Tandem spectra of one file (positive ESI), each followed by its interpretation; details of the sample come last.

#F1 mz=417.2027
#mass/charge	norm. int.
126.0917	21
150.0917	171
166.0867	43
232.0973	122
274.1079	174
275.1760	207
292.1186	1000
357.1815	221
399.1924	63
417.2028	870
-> The ion is C22H29N2O6+. Energy setting: 20.
Peak formulas, by exact mass: m/z 417.2028 C22H29N2O6+ precursor | m/z 399.1924 C22H27N2O5+ (H2O lost) | m/z 357.1815 C20H25N2O4+ (C2H4O2 lost) | m/z 292.1186 C15H18NO5+ (C7H11NO lost) | m/z 275.1760 C16H23N2O2+ (C6H6O4 lost) | m/z 274.1079 C15H16NO4+ (C7H13NO2 lost) | m/z 232.0973 C13H14NO3+ (C9H15NO3 lost) | m/z 166.0867 C9H12NO2+ | m/z 150.0917 C9H12NO+

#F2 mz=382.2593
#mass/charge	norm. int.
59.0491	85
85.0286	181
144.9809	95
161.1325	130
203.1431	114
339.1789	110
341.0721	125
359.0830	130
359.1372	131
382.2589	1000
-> [M+H]+ of CAR 14:3;O, C21H35NO5 (rule-based lipid annotation). The places of the oxygens and of any double bond are not determined. Energy setting: 25.
Peak formulas, by exact mass: m/z 382.2589 C21H36NO5+ precursor | m/z 203.1431 C14H19O+ (C7H17NO4 lost) | m/z 161.1325 C12H17+ | m/z 85.0286 C4H5O2+ | m/z 59.0491 C3H7O+

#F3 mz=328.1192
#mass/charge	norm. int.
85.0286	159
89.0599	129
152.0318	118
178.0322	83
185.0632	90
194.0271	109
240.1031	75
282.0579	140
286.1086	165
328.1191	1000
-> Ion C13H23NNaO5S+, likely [M+Na]+ of C13H23NO5S; structure open. This ion alone may not settle the call. Energy setting: 25.
Peak formulas, by exact mass: m/z 328.1191 C13H23NNaO5S+ precursor | m/z 286.1086 C11H21NNaO4S+ (C2H2O lost) | m/z 240.1031 C10H19NNaO2S+ (C3H4O3 lost) | m/z 185.0632 C9H13O2S+ (C4H10NNaO3 lost) | m/z 178.0322 C9H8NOS+ (C4H15NaO4 lost) | m/z 152.0318 C5H7NNaO3+ (C8H16O2S lost) | m/z 89.0599 C4H9O2+ | m/z 85.0286 C4H5O2+

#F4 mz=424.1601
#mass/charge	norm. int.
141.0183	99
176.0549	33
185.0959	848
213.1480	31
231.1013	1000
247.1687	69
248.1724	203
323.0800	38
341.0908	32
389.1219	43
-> Ion C20H26NO9+, likely [M+NH4]+ of C20H22O9; structure open. Energy setting: 20.
Peak formulas, by exact mass: m/z 247.1687 C16H23O2+ (C4H3NO7 lost) | m/z 231.1013 C14H15O3+ (C6H11NO6 lost) | m/z 185.0959 C13H13O+ | m/z 141.0183 C6H5O4+
Ranked candidates for C20H22O9 [M+NH4]+: Naproxen Glucuronide, COc1ccc2cc(C(C)C(=O)OC3OC(C(=O)O)C(O)C(O)C3O)ccc2c1 0.39 | COc1cccc2cc(C(C)C(=O)OC3OC(C(=O)O)C(O)C(O)C3O)ccc12 0.07 | COc1ccc2cc(C(C)C(=O)OC3C(C(=O)O)OC(O)C(O)C3O)ccc2c1 0.04 | COc1ccc2cc(C(C)C(=O)OC3C(O)OC(C(=O)O)C(O)C3O)ccc2c1 0.03 | none of these 0.47

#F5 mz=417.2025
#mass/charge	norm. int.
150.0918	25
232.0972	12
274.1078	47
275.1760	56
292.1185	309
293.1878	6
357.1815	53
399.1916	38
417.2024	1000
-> The ion is C22H29N2O6+. Energy setting: 15.
Peak formulas, by exact mass: m/z 417.2024 C22H29N2O6+ precursor | m/z 399.1916 C22H27N2O5+ (H2O lost) | m/z 357.1815 C20H25N2O4+ (C2H4O2 lost) | m/z 292.1185 C15H18NO5+ (C7H11NO lost) | m/z 275.1760 C16H23N2O2+ (C6H6O4 lost) | m/z 274.1078 C15H16NO4+ (C7H13NO2 lost) | m/z 150.0918 C9H12NO+

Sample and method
Species named by the depositors: Homo sapiens
Study: Recurrent unidentified spectra of human urine (consensus spectra)
